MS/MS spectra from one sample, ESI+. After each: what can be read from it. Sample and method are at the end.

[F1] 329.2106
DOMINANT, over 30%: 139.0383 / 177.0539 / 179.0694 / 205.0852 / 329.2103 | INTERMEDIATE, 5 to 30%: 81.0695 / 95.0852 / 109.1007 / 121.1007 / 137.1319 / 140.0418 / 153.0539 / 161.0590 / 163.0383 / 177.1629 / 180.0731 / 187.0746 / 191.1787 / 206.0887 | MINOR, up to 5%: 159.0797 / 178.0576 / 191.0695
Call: Ion formula C21H29O3+; adduct and structure open. Estimated probability 0.97. It comes off at 550 s.
Assigned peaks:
329.2103 C21H29O3+ precursor
205.0852 C12H13O3+
191.1787 C14H23+
191.0695 C11H11O3+
187.0746 C12H11O2+
179.0694 C10H11O3+
177.0539 C10H9O3+
163.0383 C9H7O3+
161.0590 C10H9O2+
159.0797 C11H11O+
153.0539 C8H9O3+
139.0383 C7H7O3+
121.1007 C9H13+
109.1007 C8H13+
95.0852 C7H11+
81.0695 C6H9+

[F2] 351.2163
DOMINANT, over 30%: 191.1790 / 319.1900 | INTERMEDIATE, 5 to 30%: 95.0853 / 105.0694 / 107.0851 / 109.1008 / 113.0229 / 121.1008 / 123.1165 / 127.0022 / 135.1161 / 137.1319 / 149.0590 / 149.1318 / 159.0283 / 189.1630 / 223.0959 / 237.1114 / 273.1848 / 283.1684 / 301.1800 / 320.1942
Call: Ion formula C20H31O5+; adduct and structure open. Estimated probability 1.00. It comes off at 550 s.
Assigned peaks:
319.1900 C19H27O4+
301.1800 C19H25O3+
283.1684 C19H23O2+
273.1848 C18H25O2+
237.1114 C13H17O4+
223.0959 C12H15O4+
191.1790 C14H23+
189.1630 C14H21+
159.0283 C6H7O5+
149.1318 C11H17+
149.0590 C9H9O2+
135.1161 C10H15+
127.0022 C5H3O4+
123.1165 C9H15+
121.1008 C9H13+
113.0229 C5H5O3+
109.1008 C8H13+
107.0851 C8H11+
105.0694 C8H9+
95.0853 C7H11+

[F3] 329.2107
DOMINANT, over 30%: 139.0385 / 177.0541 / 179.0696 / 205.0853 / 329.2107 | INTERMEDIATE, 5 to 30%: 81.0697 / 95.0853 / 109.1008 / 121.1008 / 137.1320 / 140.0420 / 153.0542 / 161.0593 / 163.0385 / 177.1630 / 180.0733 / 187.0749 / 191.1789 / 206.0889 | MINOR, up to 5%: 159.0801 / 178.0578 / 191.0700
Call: Ion formula C21H29O3+; adduct and structure open. Estimated probability 0.97. It comes off at 552 s.
Assigned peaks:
329.2107 C21H29O3+ precursor
205.0853 C12H13O3+
191.1789 C14H23+
191.0700 C11H11O3+
187.0749 C12H11O2+
179.0696 C10H11O3+
177.0541 C10H9O3+
163.0385 C9H7O3+
161.0593 C10H9O2+
159.0801 C11H11O+
153.0542 C8H9O3+
139.0385 C7H7O3+
121.1008 C9H13+
109.1008 C8H13+
95.0853 C7H11+
81.0697 C6H9+

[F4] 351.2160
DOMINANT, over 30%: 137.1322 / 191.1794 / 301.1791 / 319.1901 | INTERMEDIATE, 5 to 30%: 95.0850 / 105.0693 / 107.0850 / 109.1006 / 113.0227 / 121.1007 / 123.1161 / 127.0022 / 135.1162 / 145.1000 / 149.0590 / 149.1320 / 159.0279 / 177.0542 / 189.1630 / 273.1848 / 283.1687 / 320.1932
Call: Ion formula C20H31O5+; adduct and structure open. Estimated probability 1.00. It comes off at 552 s.
Assigned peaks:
319.1901 C19H27O4+
301.1791 C19H25O3+
283.1687 C19H23O2+
273.1848 C18H25O2+
191.1794 C14H23+
189.1630 C14H21+
177.0542 C10H9O3+
159.0279 C6H7O5+
149.1320 C11H17+
149.0590 C9H9O2+
145.1000 C11H13+
135.1162 C10H15+
127.0022 C5H3O4+
123.1161 C9H15+
121.1007 C9H13+
113.0227 C5H5O3+
109.1006 C8H13+
107.0850 C8H11+
105.0693 C8H9+
95.0850 C7H11+

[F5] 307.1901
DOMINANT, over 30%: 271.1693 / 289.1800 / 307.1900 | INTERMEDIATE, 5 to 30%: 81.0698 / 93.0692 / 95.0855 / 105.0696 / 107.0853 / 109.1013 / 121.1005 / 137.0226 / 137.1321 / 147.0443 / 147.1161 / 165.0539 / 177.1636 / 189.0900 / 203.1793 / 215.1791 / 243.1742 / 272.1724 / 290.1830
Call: Ion formula C18H27O4+; adduct and structure open. Estimated probability 0.98. It comes off at 552 s.
Assigned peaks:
307.1900 C18H27O4+ precursor
289.1800 C18H25O3+
271.1693 C18H23O2+
243.1742 C17H23O+
215.1791 C16H23+
203.1793 C15H23+
189.0900 C12H13O2+
165.0539 C9H9O3+
147.1161 C11H15+
147.0443 C9H7O2+
137.0226 C7H5O3+
121.1005 C9H13+
109.1013 C8H13+
107.0853 C8H11+
105.0696 C8H9+
95.0855 C7H11+
93.0692 C7H9+
81.0698 C6H9+

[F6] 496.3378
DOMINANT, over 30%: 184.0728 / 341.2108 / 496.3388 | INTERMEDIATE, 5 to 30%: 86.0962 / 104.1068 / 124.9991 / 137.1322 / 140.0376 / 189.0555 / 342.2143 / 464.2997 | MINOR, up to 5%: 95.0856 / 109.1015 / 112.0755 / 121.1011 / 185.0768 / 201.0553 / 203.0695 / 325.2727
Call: LPC 16:0, C24H50NO7P, [M+H]+; lysophosphatidylcholine by its class-specific fragments. It comes off at 558 s.
Assigned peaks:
496.3388 C24H51NO7P+ precursor
189.0555 C11H9O3+
184.0728 C5H15NO4P+
124.9991 C2H6O4P+
104.1068 C5H14NO+
95.0856 C7H11+
86.0962 C5H12N+

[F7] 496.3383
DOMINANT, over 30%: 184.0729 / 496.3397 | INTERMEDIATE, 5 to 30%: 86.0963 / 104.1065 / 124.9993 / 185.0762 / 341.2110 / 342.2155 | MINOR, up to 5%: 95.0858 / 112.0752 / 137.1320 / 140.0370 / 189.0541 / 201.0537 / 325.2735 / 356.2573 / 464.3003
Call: LPC 16:0, C24H50NO7P, [M+H]+; lysophosphatidylcholine by its class-specific fragments. It comes off at 559 s.
Assigned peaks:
496.3397 C24H51NO7P+ precursor
184.0729 C5H15NO4P+
124.9993 C2H6O4P+
112.0752 C6H10NO+
104.1065 C5H14NO+
86.0963 C5H12N+

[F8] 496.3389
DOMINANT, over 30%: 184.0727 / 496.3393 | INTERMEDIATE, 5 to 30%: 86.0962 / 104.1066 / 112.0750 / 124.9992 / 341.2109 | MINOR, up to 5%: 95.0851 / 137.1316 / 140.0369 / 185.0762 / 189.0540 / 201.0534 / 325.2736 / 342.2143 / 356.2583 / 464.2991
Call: Level 3: LPC 16:0 | C24H50NO7P | [M+H]+. It comes off at 561 s.
Assigned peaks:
496.3393 C24H51NO7P+ precursor
184.0727 C5H15NO4P+
124.9992 C2H6O4P+
112.0750 C6H10NO+
104.1066 C5H14NO+
86.0962 C5H12N+

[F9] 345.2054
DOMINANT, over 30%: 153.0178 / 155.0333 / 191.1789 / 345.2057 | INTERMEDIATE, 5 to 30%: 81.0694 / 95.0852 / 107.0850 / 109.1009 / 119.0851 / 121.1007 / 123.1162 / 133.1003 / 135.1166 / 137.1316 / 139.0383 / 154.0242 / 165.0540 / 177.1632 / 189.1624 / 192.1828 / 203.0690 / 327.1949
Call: C21H29O4+; most likely C21H28O4 as [M+H]+. No structure assigned. Estimated probability 0.85. It comes off at 562 s.
Candidates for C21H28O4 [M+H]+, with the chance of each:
C=C1CCC2C(C)(C)CCCC2(C)C1CC1=C(O)C(=O)C=C(O)C1=O, p=10%
15-Oxopuupehenol, CC1(C)CCCC2(C)C1CCC1(C)Oc3cc(O)c(O)cc3C(=O)C12, p=5%
other, p=85%
Assigned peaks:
345.2057 C21H29O4+ precursor
327.1949 C21H27O3+
203.0690 C12H11O3+
191.1789 C14H23+
189.1624 C14H21+
165.0540 C9H9O3+
155.0333 C7H7O4+
153.0178 C7H5O4+
139.0383 C7H7O3+
135.1166 C10H15+
133.1003 C10H13+
123.1162 C9H15+
121.1007 C9H13+
119.0851 C9H11+
109.1009 C8H13+
107.0850 C8H11+
95.0852 C7H11+
81.0694 C6H9+

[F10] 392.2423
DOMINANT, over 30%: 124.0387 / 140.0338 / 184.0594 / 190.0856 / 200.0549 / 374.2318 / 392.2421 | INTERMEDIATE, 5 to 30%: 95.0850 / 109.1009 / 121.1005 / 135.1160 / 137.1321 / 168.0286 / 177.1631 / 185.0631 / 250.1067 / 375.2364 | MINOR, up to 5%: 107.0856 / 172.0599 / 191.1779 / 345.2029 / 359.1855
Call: C22H34NO5+; most likely C22H33NO5 as [M+H]+. No structure assigned. Estimated probability 0.71. It comes off at 562 s.
Assigned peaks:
392.2421 C22H34NO5+ precursor
374.2318 C22H32NO4+
345.2029 C21H29O4+
250.1067 C13H16NO4+
200.0549 C8H10NO5+
191.1779 C14H23+
190.0856 C11H12NO2+
184.0594 C8H10NO4+
172.0599 C7H10NO4+
168.0286 C7H6NO4+
140.0338 C6H6NO3+
135.1160 C10H15+
124.0387 C6H6NO2+
121.1005 C9H13+
109.1009 C8H13+
107.0856 C8H11+
95.0850 C7H11+

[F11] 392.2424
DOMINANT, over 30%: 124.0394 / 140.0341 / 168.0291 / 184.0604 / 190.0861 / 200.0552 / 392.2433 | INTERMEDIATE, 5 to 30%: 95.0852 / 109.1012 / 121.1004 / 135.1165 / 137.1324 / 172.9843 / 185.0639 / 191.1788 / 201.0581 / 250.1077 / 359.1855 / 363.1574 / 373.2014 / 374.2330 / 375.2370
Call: Tentative composition C22H34NO5+. Estimated probability 0.77. It comes off at 566 s.
Assigned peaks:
392.2433 C22H34NO5+ precursor
374.2330 C22H32NO4+
250.1077 C13H16NO4+
200.0552 C8H10NO5+
191.1788 C14H23+
190.0861 C11H12NO2+
184.0604 C8H10NO4+
168.0291 C7H6NO4+
140.0341 C6H6NO3+
135.1165 C10H15+
124.0394 C6H6NO2+
121.1004 C9H13+
109.1012 C8H13+
95.0852 C7H11+

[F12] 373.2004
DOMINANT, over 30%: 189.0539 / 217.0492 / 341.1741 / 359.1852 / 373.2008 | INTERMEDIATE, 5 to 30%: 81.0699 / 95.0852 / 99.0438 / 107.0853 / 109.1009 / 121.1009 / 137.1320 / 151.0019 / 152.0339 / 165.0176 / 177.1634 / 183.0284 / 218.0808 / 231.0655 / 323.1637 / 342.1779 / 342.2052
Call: Ion formula C22H29O5+; adduct and structure open. Estimated probability 0.97. It comes off at 569 s.
Assigned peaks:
373.2008 C22H29O5+ precursor
359.1852 C21H27O5+
341.1741 C21H25O4+
323.1637 C21H23O3+
231.0655 C13H11O4+
217.0492 C12H9O4+
189.0539 C11H9O3+
183.0284 C8H7O5+
165.0176 C8H5O4+
121.1009 C9H13+
109.1009 C8H13+
107.0853 C8H11+
99.0438 C5H7O2+
95.0852 C7H11+
81.0699 C6H9+

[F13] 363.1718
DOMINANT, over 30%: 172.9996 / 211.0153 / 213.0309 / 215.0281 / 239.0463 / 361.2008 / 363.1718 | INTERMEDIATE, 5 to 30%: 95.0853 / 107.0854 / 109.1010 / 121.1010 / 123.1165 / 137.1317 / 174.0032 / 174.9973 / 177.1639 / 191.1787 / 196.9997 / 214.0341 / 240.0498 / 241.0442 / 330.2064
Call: Ion formula C21H28ClO3+; adduct and structure open. Estimated probability 0.93. It comes off at 569 s.
Assigned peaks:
363.1718 C21H28ClO3+ precursor
239.0463 C12H12ClO3+
213.0309 C10H10ClO3+
211.0153 C10H8ClO3+
196.9997 C9H6ClO3+
191.1787 C14H23+
172.9996 C7H6ClO3+
123.1165 C9H15+
121.1010 C9H13+
109.1010 C8H13+
107.0854 C8H11+
95.0853 C7H11+

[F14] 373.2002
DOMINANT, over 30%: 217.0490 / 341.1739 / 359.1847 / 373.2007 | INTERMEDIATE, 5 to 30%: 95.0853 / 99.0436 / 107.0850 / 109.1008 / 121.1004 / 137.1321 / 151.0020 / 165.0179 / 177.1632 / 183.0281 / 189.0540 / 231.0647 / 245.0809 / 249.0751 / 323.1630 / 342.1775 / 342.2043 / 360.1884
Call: Ion formula C22H29O5+; adduct and structure open. Estimated probability 0.97. It comes off at 573 s.
Assigned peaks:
373.2007 C22H29O5+ precursor
359.1847 C21H27O5+
341.1739 C21H25O4+
323.1630 C21H23O3+
249.0751 C13H13O5+
245.0809 C14H13O4+
231.0647 C13H11O4+
217.0490 C12H9O4+
189.0540 C11H9O3+
183.0281 C8H7O5+
165.0179 C8H5O4+
121.1004 C9H13+
109.1008 C8H13+
107.0850 C8H11+
99.0436 C5H7O2+
95.0853 C7H11+

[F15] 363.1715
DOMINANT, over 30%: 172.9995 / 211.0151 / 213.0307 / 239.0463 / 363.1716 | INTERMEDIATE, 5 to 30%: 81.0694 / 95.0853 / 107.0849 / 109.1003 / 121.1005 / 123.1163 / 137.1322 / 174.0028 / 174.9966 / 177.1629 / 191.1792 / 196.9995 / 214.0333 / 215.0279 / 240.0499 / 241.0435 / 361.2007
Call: Ion formula C21H28ClO3+; adduct and structure open. Estimated probability 0.93. It comes off at 573 s.
Assigned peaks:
363.1716 C21H28ClO3+ precursor
239.0463 C12H12ClO3+
213.0307 C10H10ClO3+
211.0151 C10H8ClO3+
196.9995 C9H6ClO3+
191.1792 C14H23+
172.9995 C7H6ClO3+
123.1163 C9H15+
121.1005 C9H13+
109.1003 C8H13+
107.0849 C8H11+
95.0853 C7H11+
81.0694 C6H9+

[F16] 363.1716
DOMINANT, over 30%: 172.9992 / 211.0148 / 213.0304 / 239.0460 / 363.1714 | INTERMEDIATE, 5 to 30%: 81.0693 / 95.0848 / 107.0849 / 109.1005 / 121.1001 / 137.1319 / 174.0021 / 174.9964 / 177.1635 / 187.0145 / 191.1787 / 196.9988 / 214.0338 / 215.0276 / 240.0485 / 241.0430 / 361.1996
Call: Ion formula C21H28ClO3+; adduct and structure open. Estimated probability 0.93. It comes off at 574 s.
Assigned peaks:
363.1714 C21H28ClO3+ precursor
239.0460 C12H12ClO3+
213.0304 C10H10ClO3+
211.0148 C10H8ClO3+
196.9988 C9H6ClO3+
191.1787 C14H23+
187.0145 C8H8ClO3+
172.9992 C7H6ClO3+
121.1001 C9H13+
109.1005 C8H13+
107.0849 C8H11+
95.0848 C7H11+
81.0693 C6H9+

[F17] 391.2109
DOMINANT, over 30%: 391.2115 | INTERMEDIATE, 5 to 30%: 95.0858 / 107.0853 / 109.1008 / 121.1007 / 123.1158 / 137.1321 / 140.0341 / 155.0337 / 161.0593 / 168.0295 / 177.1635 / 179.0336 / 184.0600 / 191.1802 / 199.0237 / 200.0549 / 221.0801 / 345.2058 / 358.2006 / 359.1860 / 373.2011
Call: Ion formula C22H31O6+; adduct and structure open. Estimated probability 0.90. It comes off at 578 s.
Assigned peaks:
391.2115 C22H31O6+ precursor
373.2011 C22H29O5+
359.1860 C21H27O5+
345.2058 C21H29O4+
221.0801 C12H13O4+
199.0237 C8H7O6+
191.1802 C14H23+
179.0336 C9H7O4+
161.0593 C10H9O2+
155.0337 C7H7O4+
123.1158 C9H15+
121.1007 C9H13+
109.1008 C8H13+
107.0853 C8H11+
95.0858 C7H11+

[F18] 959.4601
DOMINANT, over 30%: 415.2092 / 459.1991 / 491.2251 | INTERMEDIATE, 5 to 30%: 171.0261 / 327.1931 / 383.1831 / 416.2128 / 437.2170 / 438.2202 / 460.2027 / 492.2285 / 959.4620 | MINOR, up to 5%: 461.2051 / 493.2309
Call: Unknown. It comes off at 579 s.

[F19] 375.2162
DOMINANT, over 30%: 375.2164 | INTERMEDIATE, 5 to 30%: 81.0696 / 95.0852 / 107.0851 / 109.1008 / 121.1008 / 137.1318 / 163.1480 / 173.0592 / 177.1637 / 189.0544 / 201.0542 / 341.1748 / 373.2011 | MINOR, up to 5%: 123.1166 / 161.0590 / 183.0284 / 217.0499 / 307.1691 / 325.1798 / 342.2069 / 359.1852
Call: Ion formula C22H31O5+; adduct and structure open. Estimated probability 1.00. It comes off at 581 s.
Assigned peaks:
375.2164 C22H31O5+ precursor
359.1852 C21H27O5+
341.1748 C21H25O4+
325.1798 C21H25O3+
307.1691 C21H23O2+
217.0499 C12H9O4+
201.0542 C12H9O3+
189.0544 C11H9O3+
183.0284 C8H7O5+
173.0592 C11H9O2+
163.1480 C12H19+
161.0590 C10H9O2+
123.1166 C9H15+
121.1008 C9H13+
109.1008 C8H13+
107.0851 C8H11+
95.0852 C7H11+
81.0696 C6H9+

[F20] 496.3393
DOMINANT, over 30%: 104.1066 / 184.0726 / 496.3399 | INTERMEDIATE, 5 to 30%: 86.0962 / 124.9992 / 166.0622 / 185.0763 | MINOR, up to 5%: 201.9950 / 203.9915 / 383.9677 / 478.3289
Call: lysophosphatidylcholine; LPC 16:0; C24H50NO7P; [M+H]+. It comes off at 581 s.
Assigned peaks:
496.3399 C24H51NO7P+ precursor
184.0726 C5H15NO4P+
166.0622 C5H13NO3P+
124.9992 C2H6O4P+
104.1066 C5H14NO+
86.0962 C5H12N+

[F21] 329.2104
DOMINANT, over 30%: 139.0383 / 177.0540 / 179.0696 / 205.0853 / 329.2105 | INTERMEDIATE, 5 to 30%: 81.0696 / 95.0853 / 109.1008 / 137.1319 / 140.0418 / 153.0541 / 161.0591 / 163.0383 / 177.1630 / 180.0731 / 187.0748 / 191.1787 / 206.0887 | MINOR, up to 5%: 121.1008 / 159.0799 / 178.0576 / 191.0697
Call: Ion formula C21H29O3+; adduct and structure open. Estimated probability 0.97. It comes off at 583 s.
Assigned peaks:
329.2105 C21H29O3+ precursor
205.0853 C12H13O3+
191.1787 C14H23+
191.0697 C11H11O3+
187.0748 C12H11O2+
179.0696 C10H11O3+
177.0540 C10H9O3+
163.0383 C9H7O3+
161.0591 C10H9O2+
159.0799 C11H11O+
153.0541 C8H9O3+
139.0383 C7H7O3+
121.1008 C9H13+
109.1008 C8H13+
95.0853 C7H11+
81.0696 C6H9+

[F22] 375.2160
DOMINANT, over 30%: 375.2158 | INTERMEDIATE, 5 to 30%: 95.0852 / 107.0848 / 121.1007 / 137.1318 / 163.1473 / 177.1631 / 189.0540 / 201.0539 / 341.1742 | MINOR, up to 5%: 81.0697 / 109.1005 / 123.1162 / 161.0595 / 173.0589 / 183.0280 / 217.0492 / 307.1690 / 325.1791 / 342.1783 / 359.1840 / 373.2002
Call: Ion formula C22H31O5+; adduct and structure open. Estimated probability 1.00. It comes off at 583 s.
Assigned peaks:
375.2158 C22H31O5+ precursor
359.1840 C21H27O5+
341.1742 C21H25O4+
325.1791 C21H25O3+
307.1690 C21H23O2+
217.0492 C12H9O4+
201.0539 C12H9O3+
189.0540 C11H9O3+
183.0280 C8H7O5+
173.0589 C11H9O2+
163.1473 C12H19+
161.0595 C10H9O2+
123.1162 C9H15+
121.1007 C9H13+
109.1005 C8H13+
107.0848 C8H11+
95.0852 C7H11+
81.0697 C6H9+

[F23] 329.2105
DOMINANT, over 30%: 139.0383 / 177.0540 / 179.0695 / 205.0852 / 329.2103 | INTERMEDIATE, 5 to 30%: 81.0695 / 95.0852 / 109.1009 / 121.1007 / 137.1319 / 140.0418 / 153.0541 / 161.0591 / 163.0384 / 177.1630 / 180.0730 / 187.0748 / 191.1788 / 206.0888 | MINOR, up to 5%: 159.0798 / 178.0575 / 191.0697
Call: Ion formula C21H29O3+; adduct and structure open. Estimated probability 0.97. It comes off at 584 s.
Assigned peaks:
329.2103 C21H29O3+ precursor
205.0852 C12H13O3+
191.1788 C14H23+
191.0697 C11H11O3+
187.0748 C12H11O2+
179.0695 C10H11O3+
177.0540 C10H9O3+
163.0384 C9H7O3+
161.0591 C10H9O2+
159.0798 C11H11O+
153.0541 C8H9O3+
139.0383 C7H7O3+
121.1007 C9H13+
109.1009 C8H13+
95.0852 C7H11+
81.0695 C6H9+

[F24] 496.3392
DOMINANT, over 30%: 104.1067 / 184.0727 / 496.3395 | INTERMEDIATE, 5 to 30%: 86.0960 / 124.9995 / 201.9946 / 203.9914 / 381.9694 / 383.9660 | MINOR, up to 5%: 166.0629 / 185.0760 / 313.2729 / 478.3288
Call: Level 3: LPC 16:0 | C24H50NO7P | [M+H]+. Branching and the place of the chain on the backbone are not determined. It comes off at 585 s.
Assigned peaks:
496.3395 C24H51NO7P+ precursor
184.0727 C5H15NO4P+
124.9995 C2H6O4P+
104.1067 C5H14NO+
86.0960 C5H12N+

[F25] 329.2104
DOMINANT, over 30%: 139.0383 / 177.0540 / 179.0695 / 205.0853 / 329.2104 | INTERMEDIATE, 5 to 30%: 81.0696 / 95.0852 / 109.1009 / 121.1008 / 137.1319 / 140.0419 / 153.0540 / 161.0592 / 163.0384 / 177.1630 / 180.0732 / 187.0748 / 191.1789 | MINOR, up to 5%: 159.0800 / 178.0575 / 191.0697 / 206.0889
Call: Ion formula C21H29O3+; adduct and structure open. Estimated probability 0.97. It comes off at 586 s.
Assigned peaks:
329.2104 C21H29O3+ precursor
205.0853 C12H13O3+
191.1789 C14H23+
191.0697 C11H11O3+
187.0748 C12H11O2+
179.0695 C10H11O3+
177.0540 C10H9O3+
163.0384 C9H7O3+
161.0592 C10H9O2+
159.0800 C11H11O+
153.0540 C8H9O3+
139.0383 C7H7O3+
121.1008 C9H13+
109.1009 C8H13+
95.0852 C7H11+
81.0696 C6H9+

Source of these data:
Species: Ircinia (sponge)
Study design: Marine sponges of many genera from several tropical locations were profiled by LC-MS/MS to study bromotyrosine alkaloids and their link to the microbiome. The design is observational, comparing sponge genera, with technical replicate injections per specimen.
Run details: setting: Solomon Islands; material: frozen sponge tissue; method: C18 reversed phase, positive ESI, Bruker ImpactII Qq-TOF; extract: dichloromethane-methanol (1:1)
Data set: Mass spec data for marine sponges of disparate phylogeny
Tags: Marine sponge, Natural products
